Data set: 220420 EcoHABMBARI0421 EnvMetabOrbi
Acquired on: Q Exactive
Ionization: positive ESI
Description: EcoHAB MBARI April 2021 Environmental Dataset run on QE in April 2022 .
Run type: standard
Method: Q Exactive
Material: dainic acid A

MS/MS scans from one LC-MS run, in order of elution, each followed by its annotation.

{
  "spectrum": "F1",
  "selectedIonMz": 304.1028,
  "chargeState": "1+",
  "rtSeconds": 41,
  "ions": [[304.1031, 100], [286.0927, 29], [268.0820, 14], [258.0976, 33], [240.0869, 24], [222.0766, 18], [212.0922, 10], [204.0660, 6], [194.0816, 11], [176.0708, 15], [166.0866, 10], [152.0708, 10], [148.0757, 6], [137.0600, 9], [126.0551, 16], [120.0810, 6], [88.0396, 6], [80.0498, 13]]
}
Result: Composition C12H18NO8+; not identified further. Class: Carboxylic acids and derivatives. (p = 1.00).
Peak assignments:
  m/z 80.0498 C5H6N+
  m/z 88.0396 C3H6NO2+
  m/z 120.0810 C8H10N+
  m/z 126.0551 C6H8NO2+
  m/z 137.0600 C8H9O2+
  m/z 148.0757 C9H10NO+
  m/z 152.0708 C8H10NO2+
  m/z 166.0866 C9H12NO2+
  m/z 176.0708 C10H10NO2+
  m/z 194.0816 C10H12NO3+
  m/z 204.0660 C11H10NO3+
  m/z 212.0922 C10H14NO4+ loss of C2H4O4
  m/z 222.0766 C11H12NO4+ loss of CH6O4
  m/z 240.0869 C11H14NO5+ loss of CH2O2 + H2O
  m/z 258.0976 C11H16NO6+ loss of CH2O2
  m/z 268.0820 C12H14NO6+ loss of 2 H2O
  m/z 286.0927 C12H16NO7+ loss of H2O
  m/z 304.1031 C12H18NO8+ precursor

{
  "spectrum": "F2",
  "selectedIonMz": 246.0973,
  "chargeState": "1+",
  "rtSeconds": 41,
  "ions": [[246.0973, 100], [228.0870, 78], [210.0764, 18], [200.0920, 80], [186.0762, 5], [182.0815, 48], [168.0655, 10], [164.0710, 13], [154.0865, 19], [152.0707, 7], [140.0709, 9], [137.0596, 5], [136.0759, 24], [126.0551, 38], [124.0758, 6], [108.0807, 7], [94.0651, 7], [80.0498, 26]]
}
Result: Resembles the [M+H]+ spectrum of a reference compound (O=C(O)CCCC(NC(CCC(=O)O)C(=O)O)C(=O)O, m/z 292.1027); the precursor differs by -CH2O2. That gives C10H15NO6 ([M+H]+). The scaffold is a hypothesis.
Peak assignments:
  m/z 80.0498 C5H6N+
  m/z 94.0651 C6H8N+
  m/z 126.0551 C6H8NO2+
  m/z 136.0759 C8H10NO+
  m/z 140.0709 C7H10NO2+
  m/z 154.0865 C8H12NO2+ loss of C2H4O4
  m/z 164.0710 C9H10NO2+ loss of CH6O4
  m/z 168.0655 C8H10NO3+ loss of C2H6O3
  m/z 182.0815 C9H12NO3+ loss of CH2O2 + H2O
  m/z 186.0762 C8H12NO4+ loss of C2H4O2
  m/z 200.0920 C9H14NO4+ loss of CH2O2
  m/z 210.0764 C10H12NO4+ loss of 2 H2O
  m/z 228.0870 C10H14NO5+ loss of H2O
  m/z 246.0973 C10H16NO6+ precursor

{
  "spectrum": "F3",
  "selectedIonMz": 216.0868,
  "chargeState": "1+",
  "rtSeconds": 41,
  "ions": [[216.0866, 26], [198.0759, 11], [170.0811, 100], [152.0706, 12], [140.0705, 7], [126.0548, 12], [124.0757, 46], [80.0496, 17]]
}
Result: Composition C9H14NO5+; not identified further. (p = 1.00).
Peak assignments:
  m/z 80.0496 C5H6N+
  m/z 124.0757 C7H10NO+ loss of C2H4O4
  m/z 126.0548 C6H8NO2+ loss of C3H6O3
  m/z 140.0705 C7H10NO2+ loss of C2H4O3
  m/z 152.0706 C8H10NO2+ loss of CH2O2 + H2O
  m/z 170.0811 C8H12NO3+ loss of CH2O2
  m/z 198.0759 C9H12NO4+ loss of H2O
  m/z 216.0866 C9H14NO5+ precursor

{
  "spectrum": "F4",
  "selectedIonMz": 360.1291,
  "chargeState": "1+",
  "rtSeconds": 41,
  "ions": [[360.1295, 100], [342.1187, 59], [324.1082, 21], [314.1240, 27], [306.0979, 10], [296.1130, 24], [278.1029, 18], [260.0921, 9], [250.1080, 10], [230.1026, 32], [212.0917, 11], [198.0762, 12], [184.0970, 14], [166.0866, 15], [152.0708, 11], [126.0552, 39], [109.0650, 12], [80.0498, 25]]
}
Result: Composition C15H22NO9+; not identified further. Class: Carboxylic acids and derivatives. (p = 1.00).
Peak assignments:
  m/z 80.0498 C5H6N+
  m/z 109.0650 C7H9O+
  m/z 126.0552 C6H8NO2+
  m/z 152.0708 C8H10NO2+
  m/z 166.0866 C9H12NO2+
  m/z 184.0970 C9H14NO3+
  m/z 198.0762 C9H12NO4+
  m/z 212.0917 C10H14NO4+
  m/z 230.1026 C10H16NO5+
  m/z 250.1080 C13H16NO4+
  m/z 260.0921 C14H14NO4+
  m/z 278.1029 C14H16NO5+ loss of CH6O4
  m/z 296.1130 C14H18NO6+ loss of CH2O2 + H2O
  m/z 306.0979 C15H16NO6+ loss of 3 H2O
  m/z 314.1240 C14H20NO7+ loss of CH2O2
  m/z 324.1082 C15H18NO7+ loss of 2 H2O
  m/z 342.1187 C15H20NO8+ loss of H2O
  m/z 360.1295 C15H22NO9+ precursor

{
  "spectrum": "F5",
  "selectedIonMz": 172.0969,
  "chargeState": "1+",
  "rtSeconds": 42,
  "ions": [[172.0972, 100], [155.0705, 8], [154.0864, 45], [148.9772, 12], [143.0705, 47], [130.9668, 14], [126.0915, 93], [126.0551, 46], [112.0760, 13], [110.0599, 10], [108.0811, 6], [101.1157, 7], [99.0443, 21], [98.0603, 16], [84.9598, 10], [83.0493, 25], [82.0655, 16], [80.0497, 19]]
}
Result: Likely formula C8H13NO3 ([M+H]+, ion C8H14NO3+). (p = 0.84).
Peak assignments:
  m/z 80.0497 C5H6N+ loss of C3H8O3
  m/z 82.0655 C5H8N+ loss of C3H6O3
  m/z 83.0493 C5H7O+ loss of C3H7NO2
  m/z 98.0603 C5H8NO+ loss of C3H6O2
  m/z 99.0443 C5H7O2+ loss of C3H7NO
  m/z 108.0811 C7H10N+ loss of CH2O2 + H2O
  m/z 110.0599 C6H8NO+ loss of C2H6O2
  m/z 112.0760 C6H10NO+ loss of C2H4O2
  m/z 126.0551 C6H8NO2+ loss of C2H6O
  m/z 126.0915 C7H12NO+ loss of CH2O2
  m/z 143.0705 C7H11O3+ loss of CH3N
  m/z 154.0864 C8H12NO2+ loss of H2O
  m/z 155.0705 C8H11O3+ loss of NH3
  m/z 172.0972 C8H14NO3+ precursor

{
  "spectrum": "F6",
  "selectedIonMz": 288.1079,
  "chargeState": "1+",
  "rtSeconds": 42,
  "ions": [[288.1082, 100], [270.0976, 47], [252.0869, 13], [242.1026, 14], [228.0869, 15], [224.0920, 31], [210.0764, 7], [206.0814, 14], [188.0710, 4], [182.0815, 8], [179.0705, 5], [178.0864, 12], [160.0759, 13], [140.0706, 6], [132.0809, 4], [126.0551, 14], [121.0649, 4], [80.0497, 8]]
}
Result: Composition C12H18NO7+; not identified further. (p = 1.00).
Peak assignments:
  m/z 80.0497 C5H6N+
  m/z 121.0649 C8H9O+
  m/z 126.0551 C6H8NO2+
  m/z 132.0809 C9H10N+
  m/z 140.0706 C7H10NO2+
  m/z 160.0759 C10H10NO+
  m/z 178.0864 C10H12NO2+
  m/z 179.0705 C10H11O3+
  m/z 182.0815 C9H12NO3+
  m/z 188.0710 C11H10NO2+
  m/z 206.0814 C11H12NO3+ loss of CH6O4
  m/z 210.0764 C10H12NO4+ loss of C2H6O3
  m/z 224.0920 C11H14NO4+ loss of CH2O2 + H2O
  m/z 228.0869 C10H14NO5+ loss of C2H4O2
  m/z 242.1026 C11H16NO5+ loss of CH2O2
  m/z 252.0869 C12H14NO5+ loss of 2 H2O
  m/z 270.0976 C12H16NO6+ loss of H2O
  m/z 288.1082 C12H18NO7+ precursor

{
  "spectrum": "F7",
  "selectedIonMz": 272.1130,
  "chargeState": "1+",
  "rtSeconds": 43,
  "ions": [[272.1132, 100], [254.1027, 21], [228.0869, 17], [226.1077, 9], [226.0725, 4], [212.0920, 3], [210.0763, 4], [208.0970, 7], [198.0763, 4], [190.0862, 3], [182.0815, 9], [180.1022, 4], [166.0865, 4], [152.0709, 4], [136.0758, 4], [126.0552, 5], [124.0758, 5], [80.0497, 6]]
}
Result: Likely formula C12H17NO6 ([M+H]+, ion C12H18NO6+). (p = 0.82).
Peak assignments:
  m/z 80.0497 C5H6N+
  m/z 124.0758 C7H10NO+
  m/z 126.0552 C6H8NO2+
  m/z 136.0758 C8H10NO+
  m/z 152.0709 C8H10NO2+
  m/z 166.0865 C9H12NO2+
  m/z 180.1022 C10H14NO2+ loss of C2H4O4
  m/z 182.0815 C9H12NO3+ loss of C3H6O3
  m/z 190.0862 C11H12NO2+ loss of CH6O4
  m/z 198.0763 C9H12NO4+ loss of C3H6O2
  m/z 208.0970 C11H14NO3+ loss of CH2O2 + H2O
  m/z 210.0763 C10H12NO4+ loss of C2H6O2
  m/z 212.0920 C10H14NO4+ loss of C2H4O2
  m/z 226.1077 C11H16NO4+ loss of CH2O2
  m/z 228.0869 C10H14NO5+ loss of C2H4O
  m/z 254.1027 C12H16NO5+ loss of H2O
  m/z 272.1132 C12H18NO6+ precursor

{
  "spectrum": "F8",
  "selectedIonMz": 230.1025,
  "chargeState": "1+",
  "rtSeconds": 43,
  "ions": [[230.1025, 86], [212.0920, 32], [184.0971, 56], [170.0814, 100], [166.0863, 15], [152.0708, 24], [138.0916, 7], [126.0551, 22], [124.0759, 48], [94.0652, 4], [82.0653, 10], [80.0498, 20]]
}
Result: Composition C10H16NO5+; not identified further. (p = 1.00) May be an in-source fragment of F4.
Peak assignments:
  m/z 80.0498 C5H6N+
  m/z 82.0653 C5H8N+
  m/z 94.0652 C6H8N+
  m/z 124.0759 C7H10NO+
  m/z 126.0551 C6H8NO2+
  m/z 138.0916 C8H12NO+ loss of C2H4O4
  m/z 152.0708 C8H10NO2+ loss of C2H6O3
  m/z 166.0863 C9H12NO2+ loss of CH2O2 + H2O
  m/z 170.0814 C8H12NO3+ loss of C2H4O2
  m/z 184.0971 C9H14NO3+ loss of CH2O2
  m/z 212.0920 C10H14NO4+ loss of H2O
  m/z 230.1025 C10H16NO5+ precursor

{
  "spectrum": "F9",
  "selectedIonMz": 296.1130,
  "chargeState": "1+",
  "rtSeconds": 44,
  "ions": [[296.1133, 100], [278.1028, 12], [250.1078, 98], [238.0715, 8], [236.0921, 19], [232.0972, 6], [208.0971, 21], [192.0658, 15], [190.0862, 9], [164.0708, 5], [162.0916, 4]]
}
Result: Composition C14H18NO6+; not identified further. (p = 1.00) May be an in-source fragment of F4.
Peak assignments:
  m/z 162.0916 C10H12NO+
  m/z 164.0708 C9H10NO2+
  m/z 190.0862 C11H12NO2+
  m/z 192.0658 C10H10NO3+
  m/z 208.0971 C11H14NO3+ loss of C3H4O3
  m/z 232.0972 C13H14NO3+ loss of CH2O2 + H2O
  m/z 236.0921 C12H14NO4+ loss of C2H4O2
  m/z 238.0715 C11H12NO5+ loss of C3H6O
  m/z 250.1078 C13H16NO4+ loss of CH2O2
  m/z 278.1028 C14H16NO5+ loss of H2O
  m/z 296.1133 C14H18NO6+ precursor

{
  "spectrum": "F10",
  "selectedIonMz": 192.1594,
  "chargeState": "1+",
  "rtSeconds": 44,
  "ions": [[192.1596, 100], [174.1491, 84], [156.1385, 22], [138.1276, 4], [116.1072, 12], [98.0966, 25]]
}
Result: [M+H]+, C9H21NO3, CC(O)CN(CC(C)O)CC(C)O, Triisopropanolamine [level 2] Isomers are not excluded.
Peak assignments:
  m/z 98.0966 C6H12N+ loss of C3H10O3
  m/z 116.1072 C6H14NO+ loss of C3H8O2
  m/z 138.1276 C9H16N+ loss of 3 H2O
  m/z 156.1385 C9H18NO+ loss of 2 H2O
  m/z 174.1491 C9H20NO2+ loss of H2O
  m/z 192.1596 C9H22NO3+ precursor

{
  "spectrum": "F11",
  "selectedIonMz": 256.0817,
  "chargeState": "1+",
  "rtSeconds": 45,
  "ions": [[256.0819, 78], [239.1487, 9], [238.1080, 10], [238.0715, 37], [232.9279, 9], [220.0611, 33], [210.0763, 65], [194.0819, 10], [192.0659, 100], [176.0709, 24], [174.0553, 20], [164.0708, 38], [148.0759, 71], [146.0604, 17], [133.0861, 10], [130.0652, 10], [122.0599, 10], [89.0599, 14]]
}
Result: Likely formula C11H13NO6 ([M+H]+, ion C11H14NO6+). Class: Carboxylic acids and derivatives. (p = 0.93).
Peak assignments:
  m/z 89.0599 C4H9O2+
  m/z 122.0599 C7H8NO+
  m/z 130.0652 C9H8N+
  m/z 146.0604 C9H8NO+
  m/z 148.0759 C9H10NO+
  m/z 164.0708 C9H10NO2+ loss of C2H4O4
  m/z 174.0553 C10H8NO2+ loss of CH6O4
  m/z 176.0709 C10H10NO2+ loss of CH4O4
  m/z 192.0659 C10H10NO3+ loss of CH2O2 + H2O
  m/z 194.0819 C10H12NO3+ loss of CH2O3
  m/z 210.0763 C10H12NO4+ loss of CH2O2
  m/z 220.0611 C11H10NO4+ loss of 2 H2O
  m/z 238.0715 C11H12NO5+ loss of H2O
  m/z 256.0819 C11H14NO6+ precursor
Ranked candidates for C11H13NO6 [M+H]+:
  CC(O)C(Nc1cc(C(=O)O)ccc1O)C(=O)O (in silico) 0.17
  something else 0.83

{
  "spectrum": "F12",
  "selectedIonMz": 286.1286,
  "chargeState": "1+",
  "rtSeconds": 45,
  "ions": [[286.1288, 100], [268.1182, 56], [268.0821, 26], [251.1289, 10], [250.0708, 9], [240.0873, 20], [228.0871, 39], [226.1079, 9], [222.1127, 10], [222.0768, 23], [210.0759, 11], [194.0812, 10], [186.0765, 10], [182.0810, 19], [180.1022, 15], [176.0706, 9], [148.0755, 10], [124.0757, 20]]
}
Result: Composition C13H20NO6+; not identified further. (p = 0.99).
Peak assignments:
  m/z 124.0757 C7H10NO+
  m/z 148.0755 C9H10NO+
  m/z 176.0706 C10H10NO2+
  m/z 180.1022 C10H14NO2+
  m/z 182.0810 C9H12NO3+
  m/z 186.0765 C8H12NO4+
  m/z 194.0812 C10H12NO3+ loss of C3H8O3
  m/z 210.0759 C10H12NO4+ loss of C3H8O2
  m/z 222.0768 C11H12NO4+ loss of C2H8O2
  m/z 222.1127 C12H16NO3+ loss of CH2O2 + H2O
  m/z 226.1079 C11H16NO4+ loss of C2H4O2
  m/z 228.0871 C10H14NO5+ loss of C3H6O
  m/z 240.0873 C11H14NO5+ loss of C2H6O
  m/z 268.1182 C13H18NO5+ loss of H2O
  m/z 286.1288 C13H20NO6+ precursor

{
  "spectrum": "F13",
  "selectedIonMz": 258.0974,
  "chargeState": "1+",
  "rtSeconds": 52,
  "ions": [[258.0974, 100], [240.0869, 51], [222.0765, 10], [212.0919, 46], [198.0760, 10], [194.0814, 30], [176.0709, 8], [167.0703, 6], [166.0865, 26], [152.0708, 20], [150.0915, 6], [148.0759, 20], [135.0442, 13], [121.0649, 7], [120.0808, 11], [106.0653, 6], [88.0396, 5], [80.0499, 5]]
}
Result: Likely formula C11H15NO6 ([M+H]+, ion C11H16NO6+). (p = 0.85).
Peak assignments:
  m/z 80.0499 C5H6N+
  m/z 88.0396 C3H6NO2+
  m/z 106.0653 C7H8N+
  m/z 120.0808 C8H10N+
  m/z 121.0649 C8H9O+
  m/z 135.0442 C8H7O2+
  m/z 148.0759 C9H10NO+
  m/z 150.0915 C9H12NO+
  m/z 152.0708 C8H10NO2+
  m/z 166.0865 C9H12NO2+ loss of C2H4O4
  m/z 167.0703 C9H11O3+ loss of C2H5NO3
  m/z 176.0709 C10H10NO2+ loss of CH6O4
  m/z 194.0814 C10H12NO3+ loss of CH2O2 + H2O
  m/z 198.0760 C9H12NO4+ loss of C2H4O2
  m/z 212.0919 C10H14NO4+ loss of CH2O2
  m/z 222.0765 C11H12NO4+ loss of 2 H2O
  m/z 240.0869 C11H14NO5+ loss of H2O
  m/z 258.0974 C11H16NO6+ precursor

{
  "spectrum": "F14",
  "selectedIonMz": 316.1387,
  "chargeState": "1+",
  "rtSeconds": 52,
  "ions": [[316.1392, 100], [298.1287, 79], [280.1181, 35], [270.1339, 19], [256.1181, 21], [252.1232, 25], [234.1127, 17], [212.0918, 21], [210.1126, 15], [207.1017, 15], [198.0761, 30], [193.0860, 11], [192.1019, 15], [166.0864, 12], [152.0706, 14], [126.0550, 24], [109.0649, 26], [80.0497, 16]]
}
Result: Composition C14H22NO7+; not identified further. (p = 1.00).
Peak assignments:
  m/z 80.0497 C5H6N+
  m/z 109.0649 C7H9O+
  m/z 126.0550 C6H8NO2+
  m/z 152.0706 C8H10NO2+
  m/z 166.0864 C9H12NO2+
  m/z 192.1019 C11H14NO2+
  m/z 193.0860 C11H13O3+
  m/z 198.0761 C9H12NO4+
  m/z 207.1017 C12H15O3+
  m/z 210.1126 C11H16NO3+
  m/z 212.0918 C10H14NO4+
  m/z 234.1127 C13H16NO3+ loss of CH6O4
  m/z 252.1232 C13H18NO4+ loss of CH2O2 + H2O
  m/z 256.1181 C12H18NO5+ loss of C2H4O2
  m/z 270.1339 C13H20NO5+ loss of CH2O2
  m/z 280.1181 C14H18NO5+ loss of 2 H2O
  m/z 298.1287 C14H20NO6+ loss of H2O
  m/z 316.1392 C14H22NO7+ precursor

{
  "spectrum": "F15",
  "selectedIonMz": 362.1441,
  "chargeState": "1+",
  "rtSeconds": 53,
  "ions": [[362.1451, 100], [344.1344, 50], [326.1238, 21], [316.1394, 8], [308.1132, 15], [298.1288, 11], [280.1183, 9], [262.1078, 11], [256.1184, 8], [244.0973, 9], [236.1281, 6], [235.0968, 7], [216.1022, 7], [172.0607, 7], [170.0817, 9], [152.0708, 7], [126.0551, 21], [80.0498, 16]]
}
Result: Composition C15H24NO9+; not identified further. (p = 1.00).
Peak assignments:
  m/z 80.0498 C5H6N+
  m/z 126.0551 C6H8NO2+
  m/z 152.0708 C8H10NO2+
  m/z 170.0817 C8H12NO3+
  m/z 172.0607 C7H10NO4+
  m/z 216.1022 C13H14NO2+
  m/z 235.0968 C13H15O4+
  m/z 236.1281 C13H18NO3+
  m/z 244.0973 C14H14NO3+
  m/z 256.1184 C12H18NO5+
  m/z 262.1078 C14H16NO4+
  m/z 280.1183 C14H18NO5+ loss of CH6O4
  m/z 298.1288 C14H20NO6+ loss of CH2O2 + H2O
  m/z 308.1132 C15H18NO6+ loss of 3 H2O
  m/z 316.1394 C14H22NO7+ loss of CH2O2
  m/z 326.1238 C15H20NO7+ loss of 2 H2O
  m/z 344.1344 C15H22NO8+ loss of H2O
  m/z 362.1451 C15H24NO9+ precursor

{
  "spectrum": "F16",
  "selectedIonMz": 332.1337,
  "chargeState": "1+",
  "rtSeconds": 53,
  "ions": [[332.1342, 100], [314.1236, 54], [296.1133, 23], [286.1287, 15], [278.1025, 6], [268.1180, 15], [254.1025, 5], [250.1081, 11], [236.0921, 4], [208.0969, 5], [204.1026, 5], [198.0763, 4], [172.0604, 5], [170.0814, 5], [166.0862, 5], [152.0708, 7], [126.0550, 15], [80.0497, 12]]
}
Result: Likely formula C14H21NO8 ([M+H]+, ion C14H22NO8+). Class: Carboxylic acids and derivatives. (p = 0.94).
Peak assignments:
  m/z 80.0497 C5H6N+
  m/z 126.0550 C6H8NO2+
  m/z 152.0708 C8H10NO2+
  m/z 166.0862 C9H12NO2+
  m/z 170.0814 C8H12NO3+
  m/z 172.0604 C7H10NO4+
  m/z 198.0763 C9H12NO4+
  m/z 204.1026 C12H14NO2+
  m/z 208.0969 C11H14NO3+
  m/z 236.0921 C12H14NO4+ loss of C2H8O4
  m/z 250.1081 C13H16NO4+ loss of CH6O4
  m/z 254.1025 C12H16NO5+ loss of C2H6O3
  m/z 268.1180 C13H18NO5+ loss of CH2O2 + H2O
  m/z 278.1025 C14H16NO5+ loss of 3 H2O
  m/z 286.1287 C13H20NO6+ loss of CH2O2
  m/z 296.1133 C14H18NO6+ loss of 2 H2O
  m/z 314.1236 C14H20NO7+ loss of H2O
  m/z 332.1342 C14H22NO8+ precursor

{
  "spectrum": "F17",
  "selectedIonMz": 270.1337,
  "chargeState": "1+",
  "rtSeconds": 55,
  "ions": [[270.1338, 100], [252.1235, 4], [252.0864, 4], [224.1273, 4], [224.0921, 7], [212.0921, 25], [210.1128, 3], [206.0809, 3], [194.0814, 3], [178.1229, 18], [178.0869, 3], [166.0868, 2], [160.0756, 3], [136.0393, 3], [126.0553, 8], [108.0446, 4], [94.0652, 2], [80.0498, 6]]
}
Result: Composition C13H20NO5+; not identified further. (p = 0.98).
Peak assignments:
  m/z 80.0498 C5H6N+
  m/z 94.0652 C6H8N+
  m/z 108.0446 C6H6NO+
  m/z 126.0553 C6H8NO2+
  m/z 136.0393 C7H6NO2+
  m/z 160.0756 C10H10NO+
  m/z 166.0868 C9H12NO2+
  m/z 178.0869 C10H12NO2+ loss of C3H8O3
  m/z 178.1229 C11H16NO+ loss of C2H4O4
  m/z 194.0814 C10H12NO3+ loss of C3H8O2
  m/z 206.0809 C11H12NO3+ loss of C2H8O2
  m/z 210.1128 C11H16NO3+ loss of C2H4O2
  m/z 212.0921 C10H14NO4+ loss of C3H6O
  m/z 224.0921 C11H14NO4+ loss of C2H6O
  m/z 252.1235 C13H18NO4+ loss of H2O
  m/z 270.1338 C13H20NO5+ precursor

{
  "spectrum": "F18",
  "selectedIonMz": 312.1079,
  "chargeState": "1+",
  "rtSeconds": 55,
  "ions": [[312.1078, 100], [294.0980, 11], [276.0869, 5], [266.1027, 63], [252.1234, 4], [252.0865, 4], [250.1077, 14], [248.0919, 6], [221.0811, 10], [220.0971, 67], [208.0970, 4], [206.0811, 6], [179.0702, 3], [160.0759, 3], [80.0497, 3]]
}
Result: Composition C14H18NO7+; not identified further. (p = 0.99).
Peak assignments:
  m/z 80.0497 C5H6N+
  m/z 160.0759 C10H10NO+
  m/z 179.0702 C10H11O3+
  m/z 206.0811 C11H12NO3+
  m/z 208.0970 C11H14NO3+
  m/z 220.0971 C12H14NO3+ loss of C2H4O4
  m/z 221.0811 C12H13O4+ loss of C2H5NO3
  m/z 248.0919 C13H14NO4+ loss of CH2O2 + H2O
  m/z 250.1077 C13H16NO4+ loss of CH2O3
  m/z 252.0865 C12H14NO5+ loss of C2H4O2
  m/z 266.1027 C13H16NO5+ loss of CH2O2
  m/z 276.0869 C14H14NO5+ loss of 2 H2O
  m/z 294.0980 C14H16NO6+ loss of H2O
  m/z 312.1078 C14H18NO7+ precursor

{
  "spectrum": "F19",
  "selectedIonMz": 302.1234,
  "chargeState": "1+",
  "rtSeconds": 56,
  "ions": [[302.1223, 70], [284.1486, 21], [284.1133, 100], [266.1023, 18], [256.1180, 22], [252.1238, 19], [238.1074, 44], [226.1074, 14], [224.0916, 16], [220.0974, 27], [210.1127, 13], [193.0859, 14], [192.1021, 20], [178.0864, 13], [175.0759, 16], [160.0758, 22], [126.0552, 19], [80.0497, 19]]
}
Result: Likely formula C13H19NO7 ([M+H]+, ion C13H20NO7+). (p = 0.84).
Peak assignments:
  m/z 80.0497 C5H6N+
  m/z 126.0552 C6H8NO2+
  m/z 160.0758 C10H10NO+
  m/z 175.0759 C11H11O2+
  m/z 178.0864 C10H12NO2+
  m/z 192.1021 C11H14NO2+
  m/z 193.0859 C11H13O3+
  m/z 210.1127 C11H16NO3+ loss of C2H4O4
  m/z 220.0974 C12H14NO3+ loss of CH6O4
  m/z 224.0916 C11H14NO4+ loss of C2H6O3
  m/z 226.1074 C11H16NO4+ loss of C2H4O3
  m/z 238.1074 C12H16NO4+ loss of CH2O2 + H2O
  m/z 256.1180 C12H18NO5+ loss of CH2O2
  m/z 266.1023 C13H16NO5+ loss of 2 H2O
  m/z 284.1133 C13H18NO6+ loss of H2O
  m/z 302.1223 C13H20NO7+ precursor

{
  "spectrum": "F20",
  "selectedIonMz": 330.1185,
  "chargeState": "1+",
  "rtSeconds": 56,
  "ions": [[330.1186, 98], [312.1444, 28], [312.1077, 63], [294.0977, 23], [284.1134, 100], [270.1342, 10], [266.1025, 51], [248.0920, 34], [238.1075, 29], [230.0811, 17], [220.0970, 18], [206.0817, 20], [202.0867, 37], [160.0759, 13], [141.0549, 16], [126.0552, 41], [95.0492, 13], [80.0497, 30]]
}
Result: Likely formula C14H19NO8 ([M+H]+, ion C14H20NO8+). Class: Carboxylic acids and derivatives. (p = 0.84).
Peak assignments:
  m/z 80.0497 C5H6N+
  m/z 95.0492 C6H7O+
  m/z 126.0552 C6H8NO2+
  m/z 141.0549 C7H9O3+
  m/z 160.0759 C10H10NO+
  m/z 202.0867 C12H12NO2+
  m/z 206.0817 C11H12NO3+
  m/z 220.0970 C12H14NO3+
  m/z 230.0811 C13H12NO3+
  m/z 238.1075 C12H16NO4+ loss of C2H4O4
  m/z 248.0920 C13H14NO4+ loss of CH6O4
  m/z 266.1025 C13H16NO5+ loss of CH2O2 + H2O
  m/z 284.1134 C13H18NO6+ loss of CH2O2
  m/z 294.0977 C14H16NO6+ loss of 2 H2O
  m/z 312.1077 C14H18NO7+ loss of H2O
  m/z 330.1186 C14H20NO8+ precursor
